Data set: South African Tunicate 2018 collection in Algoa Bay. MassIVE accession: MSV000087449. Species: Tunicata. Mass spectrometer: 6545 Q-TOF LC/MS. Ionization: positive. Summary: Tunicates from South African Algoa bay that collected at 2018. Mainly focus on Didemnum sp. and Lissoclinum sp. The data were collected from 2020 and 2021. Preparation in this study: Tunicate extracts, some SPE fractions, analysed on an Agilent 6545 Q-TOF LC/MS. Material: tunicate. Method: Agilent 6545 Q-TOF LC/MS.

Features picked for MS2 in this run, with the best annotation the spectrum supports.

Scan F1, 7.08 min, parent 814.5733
85.1014 18 C6H13+
86.0966 46 C5H12N+
146.9819 57 C2H5NaO4P+
184.0730 4
609.5258 7
631.5063 46
755.4988 100 C43H73NaO7P+ (C3H9N lost)
814.5745 35 precursor
Annotation?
[M+Na]+ of PC O-38:6, C46H82NO7P. (p = 0.91)

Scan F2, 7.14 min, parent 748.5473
81.0700 7 C6H9+
83.0854 5 C6H11+
85.1013 45 C6H13+
86.0967 6 C5H12N+
91.9072 5
95.0860 4
101.1119 4
109.1011 6 C8H13+
184.0733 43 C5H15NO4P+
185.0754 6
339.2532 9 C20H35O4+
352.2858 11 C21H38NO3+
424.2971 4
563.5410 100 C37H71O3+
What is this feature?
Ion C40H79NO9P+, likely [M+H]+ of C40H78NO9P; structure open. Likely class: Glycerophospholipids. (p = 0.96)

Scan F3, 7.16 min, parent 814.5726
85.0999 17
85.1055 3
86.0951 41
146.9797 51
184.0710 3
609.5239 6
631.5061 43
755.4982 100 C43H73NaO7P+ (C3H9N lost)
814.5724 33 precursor
What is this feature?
[M+Na]+ of PC O-38:6, C46H82NO7P. (p = 0.91)
